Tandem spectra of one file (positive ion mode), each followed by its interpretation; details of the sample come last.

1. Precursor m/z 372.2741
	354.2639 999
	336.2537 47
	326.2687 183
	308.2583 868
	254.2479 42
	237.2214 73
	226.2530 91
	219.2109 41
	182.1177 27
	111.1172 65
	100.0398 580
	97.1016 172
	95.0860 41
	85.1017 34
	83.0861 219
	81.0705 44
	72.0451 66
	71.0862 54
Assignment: Likely formula C20H37NO5 ([M+H]+, ion C20H38NO5+). tR 11.6 min.
Peaks:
71.0862: C5H11+
72.0451: C3H6NO+
81.0705: C6H9+
83.0861: C6H11+
95.0860: C7H11+
97.1016: C7H13+
100.0398: C4H6NO2+
111.1172: C8H15+
219.2109: C16H27+
226.2530: C15H32N+
237.2214: C16H29O+
254.2479: C16H32NO+
308.2583: C19H34NO2+ loss of CH2O2 + H2O
326.2687: C19H36NO3+ loss of CH2O2
336.2537: C20H34NO3+ loss of 2 H2O
354.2639: C20H36NO4+ loss of H2O
Possible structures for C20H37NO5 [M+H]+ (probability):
CCCCCCCCCCCCCCC(NC(=O)CCC(=O)O)C(=O)O (in silico): 18%
none of these: 82%

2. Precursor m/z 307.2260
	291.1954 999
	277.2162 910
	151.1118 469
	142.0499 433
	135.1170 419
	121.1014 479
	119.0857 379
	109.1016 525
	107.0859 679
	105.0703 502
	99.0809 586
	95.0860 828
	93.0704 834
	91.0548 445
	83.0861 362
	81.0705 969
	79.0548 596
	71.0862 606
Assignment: The ion is C19H31O3+. tR 11.6 min.
Peaks:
71.0862: C5H11+
79.0548: C6H7+
81.0705: C6H9+
83.0861: C6H11+
91.0548: C7H7+
93.0704: C7H9+
95.0860: C7H11+
99.0809: C6H11O+
105.0703: C8H9+
107.0859: C8H11+
109.1016: C8H13+
119.0857: C9H11+
121.1014: C9H13+
135.1170: C10H15+
151.1118: C10H15O+
277.2162: C18H29O2+ loss of CH2O
291.1954: C18H27O3+ loss of CH4

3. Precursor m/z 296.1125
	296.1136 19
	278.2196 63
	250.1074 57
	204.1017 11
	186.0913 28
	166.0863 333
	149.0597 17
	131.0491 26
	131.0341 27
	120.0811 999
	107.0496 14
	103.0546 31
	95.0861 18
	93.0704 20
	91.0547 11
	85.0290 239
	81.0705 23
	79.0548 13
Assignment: Likely formula C14H17NO6 ([M+H]+, ion C14H18NO6+). tR 11.6 min.
Peaks:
85.0290: C4H5O2+
120.0811: C8H10N+
166.0863: C9H12NO2+
250.1074: C13H16NO4+ loss of CH2O2
296.1136: C14H18NO6+ precursor
Possible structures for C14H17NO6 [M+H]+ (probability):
O=C(CCC(O)C(=O)O)NC(Cc1ccccc1)C(=O)O (in silico): 20%
2-[[(1R)-1-carboxy-2-phenylethyl]amino]pentanedioic acid, O=C(O)CCC(NC(Cc1ccccc1)C(=O)O)C(=O)O: 3%
none of these: 77%

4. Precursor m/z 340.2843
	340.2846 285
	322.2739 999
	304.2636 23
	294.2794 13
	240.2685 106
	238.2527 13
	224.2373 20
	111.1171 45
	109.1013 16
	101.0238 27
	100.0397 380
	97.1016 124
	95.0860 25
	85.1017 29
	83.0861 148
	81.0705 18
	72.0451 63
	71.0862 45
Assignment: Likely formula C20H37NO3 ([M+H]+, ion C20H38NO3+). tR 11.7 min.
Peaks:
71.0862: C5H11+
72.0451: C3H6NO+
83.0861: C6H11+
97.1016: C7H13+
100.0397: C4H6NO2+
111.1171: C8H15+
240.2685: C16H34N+
322.2739: C20H36NO2+ loss of H2O
340.2846: C20H38NO3+ precursor
Possible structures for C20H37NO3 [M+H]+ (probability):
CCCCCCC=CCCCCCCCCNC(=O)CCC(=O)O (in silico): 20%
none of these: 80%

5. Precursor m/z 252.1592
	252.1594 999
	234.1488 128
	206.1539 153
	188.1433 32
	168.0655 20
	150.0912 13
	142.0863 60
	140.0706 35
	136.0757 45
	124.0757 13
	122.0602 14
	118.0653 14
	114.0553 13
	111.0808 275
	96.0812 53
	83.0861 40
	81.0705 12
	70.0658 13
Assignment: Likely formula C14H21NO3 ([M+H]+, ion C14H22NO3+). tR 11.7 min.
Peaks:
70.0658: C4H8N+
81.0705: C6H9+
83.0861: C6H11+
96.0812: C6H10N+
111.0808: C7H11O+
114.0553: C5H8NO2+
118.0653: C8H8N+
122.0602: C7H8NO+
124.0757: C7H10NO+
136.0757: C8H10NO+
140.0706: C7H10NO2+
142.0863: C7H12NO2+
150.0912: C9H12NO+
168.0655: C8H10NO3+ loss of C6H12
188.1433: C13H18N+ loss of CH2O2 + H2O
206.1539: C13H20NO+ loss of CH2O2
234.1488: C14H20NO2+ loss of H2O
252.1594: C14H22NO3+ precursor

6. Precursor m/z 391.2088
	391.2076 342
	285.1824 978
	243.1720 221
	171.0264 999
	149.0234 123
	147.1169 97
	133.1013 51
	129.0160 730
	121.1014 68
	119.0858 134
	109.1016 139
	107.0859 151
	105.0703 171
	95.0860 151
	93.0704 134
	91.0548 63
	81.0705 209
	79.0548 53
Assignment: Likely formula C20H32O6 ([M+Na]+, ion C20H32NaO6+). tR 11.7 min.
Peaks:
79.0548: C6H7+
81.0705: C6H9+
91.0548: C7H7+
93.0704: C7H9+
95.0860: C7H11+
105.0703: C8H9+
107.0859: C8H11+
109.1016: C8H13+
119.0858: C9H11+
121.1014: C9H13+
129.0160: C3H6NaO4+
133.1013: C10H13+
147.1169: C11H15+
149.0234: C8H5O3+
171.0264: C5H8NaO5+
243.1720: C15H24NaO+
285.1824: C17H26NaO2+
391.2076: C20H32NaO6+ precursor

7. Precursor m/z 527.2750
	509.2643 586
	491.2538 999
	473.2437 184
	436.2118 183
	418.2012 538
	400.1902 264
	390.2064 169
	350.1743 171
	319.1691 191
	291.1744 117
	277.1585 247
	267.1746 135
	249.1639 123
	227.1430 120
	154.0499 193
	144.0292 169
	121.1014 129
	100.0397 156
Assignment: Likely formula C29H38N2O7 ([M+H]+, ion C29H39N2O7+). tR 11.9 min.
Peaks:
100.0397: C4H6NO2+
121.1014: C9H13+
144.0292: C5H6NO4+
154.0499: C7H8NO3+
227.1430: C16H19O+
249.1639: C19H21+
267.1746: C19H23O+
277.1585: C20H21O+
291.1744: C21H23O+
319.1691: C22H23O2+
350.1743: C22H24NO3+
390.2064: C25H28NO3+
400.1902: C26H26NO3+
418.2012: C26H28NO4+
436.2118: C26H30NO5+ loss of C3H9NO2
473.2437: C29H33N2O4+ loss of 3 H2O
491.2538: C29H35N2O5+ loss of 2 H2O
509.2643: C29H37N2O6+ loss of H2O
Possible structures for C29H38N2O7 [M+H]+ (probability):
10-epi-hydroxymaltophilin, CCC1CC2CC3C4CC=CC(=O)NCCC(O)C5NC(=O)C(=C(O)C=CC4CC(=O)C3C2(O)C1C)C5=O: 18%
none of these: 82%

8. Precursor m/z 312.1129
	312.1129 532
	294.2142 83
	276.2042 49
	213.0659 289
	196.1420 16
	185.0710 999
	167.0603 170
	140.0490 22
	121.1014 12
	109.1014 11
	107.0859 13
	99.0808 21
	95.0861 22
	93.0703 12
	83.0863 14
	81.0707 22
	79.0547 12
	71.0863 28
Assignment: Likely formula C20H13N3O ([M+H]+, ion C20H14N3O+). tR 11.9 min.
Peaks:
167.0603: C11H7N2+
185.0710: C11H9N2O+
312.1129: C20H14N3O+ precursor
Possible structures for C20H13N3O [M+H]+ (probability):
(1H-Indol-3-yl)(9H-pyrido[3,4-b]indol-1-yl)methanone, O=C(c1c[nH]c2ccccc12)c1nccc2c1[nH]c1ccccc12: 16%
Marinoquinoline F, O=C(c1c[nH]c2ccccc12)c1nc2ccccc2c2cc[nH]c12: 10%
none of these: 74%

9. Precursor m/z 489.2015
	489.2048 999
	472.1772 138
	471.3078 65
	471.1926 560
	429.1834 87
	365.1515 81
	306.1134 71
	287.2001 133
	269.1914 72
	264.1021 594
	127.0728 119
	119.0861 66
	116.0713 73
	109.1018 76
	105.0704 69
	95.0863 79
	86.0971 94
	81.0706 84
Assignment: The ion is C28H29N2O6+. tR 12.0 min.
Peaks:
81.0706: C6H9+
86.0971: C5H12N+
95.0863: C7H11+
105.0704: C8H9+
109.1018: C8H13+
116.0713: C5H10NO2+
119.0861: C9H11+
264.1021: C17H14NO2+
306.1134: C19H16NO3+
365.1515: C21H21N2O4+
429.1834: C26H25N2O4+ loss of C2H4O2
471.1926: C28H27N2O5+ loss of H2O
472.1772: C28H26NO6+ loss of NH3
489.2048: C28H29N2O6+ precursor

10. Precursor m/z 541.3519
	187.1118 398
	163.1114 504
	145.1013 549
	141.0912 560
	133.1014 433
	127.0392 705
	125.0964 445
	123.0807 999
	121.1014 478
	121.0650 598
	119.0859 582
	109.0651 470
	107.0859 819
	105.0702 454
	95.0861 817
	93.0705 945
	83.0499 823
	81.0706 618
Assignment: Likely formula C33H48O6 ([M+H]+, ion C33H49O6+). tR 12.1 min.
Peaks:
81.0706: C6H9+
83.0499: C5H7O+
93.0705: C7H9+
95.0861: C7H11+
105.0702: C8H9+
107.0859: C8H11+
109.0651: C7H9O+
119.0859: C9H11+
121.0650: C8H9O+
121.1014: C9H13+
123.0807: C8H11O+
125.0964: C8H13O+
127.0392: C6H7O3+
133.1014: C10H13+
141.0912: C8H13O2+
145.1013: C11H13+
163.1114: C11H15O+
187.1118: C13H15O+
Possible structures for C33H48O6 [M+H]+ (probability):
Leptomycin, CCC(C=CC1OC(=O)C=CC1C)=CC(C)CC=CC(C)=CC(C)C(=O)C(C)C(O)C(C)CC(C)=CC(=O)O: 19%
none of these: 81%

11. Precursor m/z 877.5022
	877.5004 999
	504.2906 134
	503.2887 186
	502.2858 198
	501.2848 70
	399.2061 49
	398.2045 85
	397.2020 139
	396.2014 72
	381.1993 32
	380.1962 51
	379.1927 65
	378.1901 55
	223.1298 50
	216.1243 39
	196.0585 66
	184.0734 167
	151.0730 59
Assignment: Unassigned. tR 12.2 min.

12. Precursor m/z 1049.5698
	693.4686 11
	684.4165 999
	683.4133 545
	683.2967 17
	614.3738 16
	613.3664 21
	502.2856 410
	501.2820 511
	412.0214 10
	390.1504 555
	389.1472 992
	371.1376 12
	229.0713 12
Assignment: No annotation. tR 12.3 min.

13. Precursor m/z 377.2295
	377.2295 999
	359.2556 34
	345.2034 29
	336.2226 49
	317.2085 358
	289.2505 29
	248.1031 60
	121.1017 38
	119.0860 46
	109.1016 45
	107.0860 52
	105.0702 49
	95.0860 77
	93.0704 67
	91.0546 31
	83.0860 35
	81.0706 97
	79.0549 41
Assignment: Likely formula C20H34O5 ([M+Na]+, ion C20H34NaO5+). tR 12.3 min.
Peaks:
79.0549: C6H7+
81.0706: C6H9+
83.0860: C6H11+
91.0546: C7H7+
93.0704: C7H9+
95.0860: C7H11+
105.0702: C8H9+
107.0860: C8H11+
109.1016: C8H13+
119.0860: C9H11+
121.1017: C9H13+
248.1031: C12H17NaO4+•
289.2505: C18H34NaO+ loss of C2O4
317.2085: C18H30NaO3+ loss of C2H4O2
345.2034: C19H30NaO4+ loss of CH4O
377.2295: C20H34NaO5+ precursor

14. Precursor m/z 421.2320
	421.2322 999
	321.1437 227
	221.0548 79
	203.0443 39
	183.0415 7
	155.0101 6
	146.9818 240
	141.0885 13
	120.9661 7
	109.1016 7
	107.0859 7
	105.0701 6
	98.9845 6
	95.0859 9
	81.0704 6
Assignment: Likely formula C18H39O7P ([M+Na]+, ion C18H39NaO7P+). tR 12.3 min.
Peaks:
141.0885: C6H14NaO2+
146.9818: C2H5NaO4P+
203.0443: C6H13NaO4P+
221.0548: C6H15NaO5P+
321.1437: C12H27NaO6P+
421.2322: C18H39NaO7P+ precursor
Possible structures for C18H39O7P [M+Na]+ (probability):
Tri(butoxyethyl)phosphate, CCCCOCCOP(=O)(OCCOCCCC)OCCOCCCC: 17%
none of these: 83%

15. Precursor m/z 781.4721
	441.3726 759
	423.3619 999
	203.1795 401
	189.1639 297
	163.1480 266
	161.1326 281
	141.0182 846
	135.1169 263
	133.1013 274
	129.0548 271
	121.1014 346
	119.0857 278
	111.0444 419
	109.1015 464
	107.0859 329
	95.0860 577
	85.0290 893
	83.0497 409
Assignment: Likely formula C42H68O13 ([M+H]+, ion C42H69O13+). tR 12.4 min.
Peaks:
83.0497: C5H7O+
85.0290: C4H5O2+
95.0860: C7H11+
107.0859: C8H11+
109.1015: C8H13+
111.0444: C6H7O2+
119.0857: C9H11+
121.1014: C9H13+
129.0548: C6H9O3+
133.1013: C10H13+
135.1169: C10H15+
141.0182: C6H5O4+
161.1326: C12H17+
163.1480: C12H19+
189.1639: C14H21+
203.1795: C15H23+
423.3619: C30H47O+
441.3726: C30H49O2+

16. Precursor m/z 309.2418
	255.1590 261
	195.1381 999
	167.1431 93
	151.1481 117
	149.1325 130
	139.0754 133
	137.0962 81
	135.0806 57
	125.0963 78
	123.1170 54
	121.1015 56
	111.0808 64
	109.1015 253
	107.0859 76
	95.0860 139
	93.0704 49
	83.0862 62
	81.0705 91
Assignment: The ion is C19H33O3+. tR 12.5 min.
Peaks:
81.0705: C6H9+
83.0862: C6H11+
93.0704: C7H9+
95.0860: C7H11+
107.0859: C8H11+
109.1015: C8H13+
111.0808: C7H11O+
121.1015: C9H13+
123.1170: C9H15+
125.0963: C8H13O+
135.0806: C9H11O+
137.0962: C9H13O+
139.0754: C8H11O2+
149.1325: C11H17+
151.1481: C11H19+
167.1431: C11H19O+
195.1381: C12H19O2+

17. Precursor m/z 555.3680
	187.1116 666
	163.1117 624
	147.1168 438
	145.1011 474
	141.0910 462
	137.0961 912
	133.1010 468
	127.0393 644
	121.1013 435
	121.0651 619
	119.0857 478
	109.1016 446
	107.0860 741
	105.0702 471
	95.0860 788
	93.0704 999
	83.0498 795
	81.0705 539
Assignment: The ion is C34H51O6+. tR 12.5 min.
Peaks:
81.0705: C6H9+
83.0498: C5H7O+
93.0704: C7H9+
95.0860: C7H11+
105.0702: C8H9+
107.0860: C8H11+
109.1016: C8H13+
119.0857: C9H11+
121.0651: C8H9O+
121.1013: C9H13+
127.0393: C6H7O3+
133.1010: C10H13+
137.0961: C9H13O+
141.0910: C8H13O2+
145.1011: C11H13+
147.1168: C11H15+
163.1117: C11H15O+
187.1116: C13H15O+

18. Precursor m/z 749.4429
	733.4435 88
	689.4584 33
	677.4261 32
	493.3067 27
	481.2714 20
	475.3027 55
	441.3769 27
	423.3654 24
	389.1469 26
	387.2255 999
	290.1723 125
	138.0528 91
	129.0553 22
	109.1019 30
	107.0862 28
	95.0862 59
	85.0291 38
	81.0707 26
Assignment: No annotation. tR 12.6 min.

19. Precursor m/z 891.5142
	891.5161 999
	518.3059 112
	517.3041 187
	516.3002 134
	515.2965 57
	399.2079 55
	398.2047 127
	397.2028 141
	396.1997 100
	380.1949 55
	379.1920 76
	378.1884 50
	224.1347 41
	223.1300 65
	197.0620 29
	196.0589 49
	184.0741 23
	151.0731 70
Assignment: Unknown. tR 12.6 min.

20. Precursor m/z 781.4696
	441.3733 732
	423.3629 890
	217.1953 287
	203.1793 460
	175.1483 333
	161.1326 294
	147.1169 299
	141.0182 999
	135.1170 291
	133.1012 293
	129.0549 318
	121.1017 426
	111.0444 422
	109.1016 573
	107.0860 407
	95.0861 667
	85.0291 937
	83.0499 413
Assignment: Likely formula C42H68O13 ([M+H]+, ion C42H69O13+). tR 12.9 min.
Peaks:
83.0499: C5H7O+
85.0291: C4H5O2+
95.0861: C7H11+
107.0860: C8H11+
109.1016: C8H13+
111.0444: C6H7O2+
121.1017: C9H13+
129.0549: C6H9O3+
133.1012: C10H13+
135.1170: C10H15+
141.0182: C6H5O4+
147.1169: C11H15+
161.1326: C12H17+
175.1483: C13H19+
203.1793: C15H23+
217.1953: C16H25+
423.3629: C30H47O+
441.3733: C30H49O2+

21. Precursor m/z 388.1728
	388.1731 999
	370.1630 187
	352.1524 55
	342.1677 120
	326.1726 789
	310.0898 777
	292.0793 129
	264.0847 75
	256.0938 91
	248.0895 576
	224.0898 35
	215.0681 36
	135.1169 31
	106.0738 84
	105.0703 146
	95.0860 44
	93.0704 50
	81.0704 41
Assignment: Likely formula C19H27NO6 ([M+Na]+, ion C19H27NNaO6+). tR 13.1 min.
Peaks:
81.0704: C6H9+
93.0704: C7H9+
95.0860: C7H11+
105.0703: C8H9+
215.0681: C11H12NaO3+
224.0898: C9H15NNaO4+
248.0895: C11H15NNaO4+
256.0938: C12H16O6+•
264.0847: C11H15NNaO5+
292.0793: C12H15NNaO6+ loss of C7H12
326.1726: C18H25NNaO3+ loss of CH2O3
342.1677: C18H25NNaO4+ loss of CH2O2
370.1630: C19H25NNaO5+ loss of H2O
388.1731: C19H27NNaO6+ precursor
Possible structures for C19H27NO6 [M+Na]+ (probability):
Harzianic acid, CCCC=CC=CC(O)=C1C(=O)C(CC(O)(C(=O)O)C(C)C)N(C)C1=O: 44%
CCCC=CC=CC(O)=C1C(=O)NC(CC(O)(C(=O)O)C(C)CC)C1=O (in silico): 3%
none of these: 53%

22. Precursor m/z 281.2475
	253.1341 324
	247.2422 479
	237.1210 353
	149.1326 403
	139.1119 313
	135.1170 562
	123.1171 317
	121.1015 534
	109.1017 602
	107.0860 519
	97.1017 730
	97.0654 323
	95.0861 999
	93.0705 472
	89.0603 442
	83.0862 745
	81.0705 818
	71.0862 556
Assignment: The ion is C18H33O2+. tR 13.1 min.
Peaks:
71.0862: C5H11+
81.0705: C6H9+
83.0862: C6H11+
93.0705: C7H9+
95.0861: C7H11+
97.0654: C6H9O+
97.1017: C7H13+
107.0860: C8H11+
109.1017: C8H13+
121.1015: C9H13+
123.1171: C9H15+
135.1170: C10H15+
139.1119: C9H15O+
149.1326: C11H17+

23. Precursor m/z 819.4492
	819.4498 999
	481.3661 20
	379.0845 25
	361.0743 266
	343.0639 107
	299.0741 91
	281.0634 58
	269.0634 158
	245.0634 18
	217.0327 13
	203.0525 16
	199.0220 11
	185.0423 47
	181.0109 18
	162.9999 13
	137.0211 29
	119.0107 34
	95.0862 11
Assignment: Likely formula C42H68O14 ([M+Na]+, ion C42H68NaO14+). Likely class: Prenol lipids. tR 13.3 min.
Peaks:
95.0862: C7H11+
119.0107: C5H4NaO2+
137.0211: C5H6NaO3+
162.9999: C6H4NaO4+
181.0109: C6H6NaO5+
185.0423: C6H10NaO5+
199.0220: C6H8NaO6+
203.0525: C6H12NaO6+
217.0327: C6H10NaO7+
245.0634: C8H14NaO7+
269.0634: C10H14NaO7+
281.0634: C11H14NaO7+
299.0741: C11H16NaO8+
343.0639: C12H16NaO10+
361.0743: C12H18NaO11+
379.0845: C12H20NaO12+
481.3661: C30H50NaO3+
819.4498: C42H68NaO14+ precursor
Possible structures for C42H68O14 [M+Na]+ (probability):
Soyasaponin III, CC1(C)CC(O)C2(C)CCC3(C)C(=CCC4C5(C)CCC(OC6OC(C(=O)O)C(O)C(O)C6OC6OC(CO)C(O)C(O)C6O)C(C)(CO)C5CCC43C)C2C1: 47%
CC1(C)CCC2(CO)C(O)CC3(C)C(=CCC4C5(C)CCC(OC6OC(C(=O)O)C(O)C(O)C6OC6OC(CO)C(O)C(O)C6O)C(C)(C)C5CCC43C)C2C1: 5%
CC1(C)CCC2(C(=O)O)CCC3(C)C(CCC4C5(C)CCCC(C)(OC6OC(C(=O)O)C(O)C(O)C6OC6OC(CO)C(O)C(O)C6O)C5CCC43C)C2(C)C1: 4%
none of these: 44%

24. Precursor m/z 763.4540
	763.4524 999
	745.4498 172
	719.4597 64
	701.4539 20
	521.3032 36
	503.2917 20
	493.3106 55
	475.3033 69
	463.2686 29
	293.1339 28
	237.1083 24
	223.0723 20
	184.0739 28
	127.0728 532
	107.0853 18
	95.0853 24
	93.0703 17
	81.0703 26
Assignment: No annotation. tR 13.5 min.

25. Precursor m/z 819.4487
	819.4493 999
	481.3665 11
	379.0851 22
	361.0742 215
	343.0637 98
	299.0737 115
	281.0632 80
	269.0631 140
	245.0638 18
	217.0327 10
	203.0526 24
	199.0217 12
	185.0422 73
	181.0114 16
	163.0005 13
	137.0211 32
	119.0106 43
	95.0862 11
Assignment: Likely formula C42H68O14 ([M+Na]+, ion C42H68NaO14+). tR 13.7 min.
Peaks:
95.0862: C7H11+
119.0106: C5H4NaO2+
137.0211: C5H6NaO3+
163.0005: C6H4NaO4+
181.0114: C6H6NaO5+
185.0422: C6H10NaO5+
199.0217: C6H8NaO6+
203.0526: C6H12NaO6+
217.0327: C6H10NaO7+
245.0638: C8H14NaO7+
269.0631: C10H14NaO7+
281.0632: C11H14NaO7+
299.0737: C11H16NaO8+
343.0637: C12H16NaO10+
361.0742: C12H18NaO11+
379.0851: C12H20NaO12+
481.3665: C30H50NaO3+
819.4493: C42H68NaO14+ precursor
Possible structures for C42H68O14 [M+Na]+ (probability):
Soyasaponin III, CC1(C)CC(O)C2(C)CCC3(C)C(=CCC4C5(C)CCC(OC6OC(C(=O)O)C(O)C(O)C6OC6OC(CO)C(O)C(O)C6O)C(C)(CO)C5CCC43C)C2C1: 47%
CC1(C)CCC2(CO)C(O)CC3(C)C(=CCC4C5(C)CCC(OC6OC(C(=O)O)C(O)C(O)C6OC6OC(CO)C(O)C(O)C6O)C(C)(C)C5CCC43C)C2C1: 5%
CC1(C)CCC2(C(=O)O)CCC3(C)C(CCC4C5(C)CCCC(C)(OC6OC(C(=O)O)C(O)C(O)C6OC6OC(CO)C(O)C(O)C6O)C5CCC43C)C2(C)C1: 4%
none of these: 44%

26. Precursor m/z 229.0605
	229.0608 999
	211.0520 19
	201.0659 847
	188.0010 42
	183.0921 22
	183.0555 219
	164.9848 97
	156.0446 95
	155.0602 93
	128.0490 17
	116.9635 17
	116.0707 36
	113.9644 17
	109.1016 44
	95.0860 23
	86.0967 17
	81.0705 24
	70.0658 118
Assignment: Likely formula C12H8N2O3 ([M+H]+, ion C12H9N2O3+). tR 14.0 min.
Peaks:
155.0602: C10H7N2+ loss of C2H2O3
156.0446: C10H6NO+ loss of C2H3NO2
183.0555: C11H7N2O+ loss of CH2O2
201.0659: C11H9N2O2+ loss of CO
229.0608: C12H9N2O3+ precursor
Possible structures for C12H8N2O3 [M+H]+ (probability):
1-hydroxy-9H-pyrido[3,4-b]indole-3-carboxylic acid, O=C(O)c1cc2c([nH]c3ccccc32)c(O)n1: 15%
4-oxo-1,5-dihydropyrido[3,2-b]indole-2-carboxylic acid, O=C(O)c1cc(=O)c2[nH]c3ccccc3c2[nH]1: 3%
none of these: 82%

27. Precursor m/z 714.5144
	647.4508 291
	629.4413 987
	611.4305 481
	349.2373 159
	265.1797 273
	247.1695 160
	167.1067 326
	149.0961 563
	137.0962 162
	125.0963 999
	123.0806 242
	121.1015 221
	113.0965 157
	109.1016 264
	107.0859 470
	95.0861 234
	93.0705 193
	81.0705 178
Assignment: Likely formula C39H68O10 ([M+NH4]+, ion C39H72NO10+). tR 14.0 min.
Peaks:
81.0705: C6H9+
93.0705: C7H9+
95.0861: C7H11+
107.0859: C8H11+
109.1016: C8H13+
113.0965: C7H13O+
121.1015: C9H13+
123.0806: C8H11O+
125.0963: C8H13O+
137.0962: C9H13O+
149.0961: C10H13O+
167.1067: C10H15O2+
247.1695: C16H23O2+
265.1797: C16H25O3+
349.2373: C21H33O4+
611.4305: C38H59O6+
629.4413: C38H61O7+ loss of CH11NO3
647.4508: C38H63O8+ loss of CH9NO2

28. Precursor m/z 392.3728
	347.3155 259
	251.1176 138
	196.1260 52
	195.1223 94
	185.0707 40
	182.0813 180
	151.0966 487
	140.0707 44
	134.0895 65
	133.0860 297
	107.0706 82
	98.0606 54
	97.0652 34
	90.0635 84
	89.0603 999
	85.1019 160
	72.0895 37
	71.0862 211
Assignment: Likely formula C22H46O4 ([M+NH4]+, ion C22H50NO4+). Likely class: Organooxygen compounds. tR 14.4 min.
Peaks:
71.0862: C5H11+
85.1019: C6H13+
107.0706: C4H11O3+
151.0966: C6H15O4+
347.3155: C20H43O4+ loss of C2H7N
Possible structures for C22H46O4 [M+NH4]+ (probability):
2-[2-(2-hexadecoxyethoxy)ethoxy]ethanol, CCCCCCCCCCCCCCCCOCCOCCOCCO: 50%
none of these: 50%

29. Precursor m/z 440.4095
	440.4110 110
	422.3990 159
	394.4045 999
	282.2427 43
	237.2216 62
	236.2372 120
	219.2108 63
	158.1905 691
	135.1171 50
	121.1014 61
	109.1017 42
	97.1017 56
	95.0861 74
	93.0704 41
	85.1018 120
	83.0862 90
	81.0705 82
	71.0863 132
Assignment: Likely formula C27H53NO3 ([M+H]+, ion C27H54NO3+). Likely class: Fatty Acyls. tR 14.4 min.
Peaks:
71.0863: C5H11+
81.0705: C6H9+
83.0862: C6H11+
85.1018: C6H13+
93.0704: C7H9+
95.0861: C7H11+
97.1017: C7H13+
109.1017: C8H13+
121.1014: C9H13+
135.1171: C10H15+
158.1905: C10H24N+
219.2108: C16H27+
236.2372: C16H30N+
237.2216: C16H29O+
282.2427: C17H32NO2+
394.4045: C26H52NO+ loss of CH2O2
422.3990: C27H52NO2+ loss of H2O
440.4110: C27H54NO3+ precursor

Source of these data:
Instrument: Q Exactive
Run type: medium control
Medium: SY
Extract: methanol
Title: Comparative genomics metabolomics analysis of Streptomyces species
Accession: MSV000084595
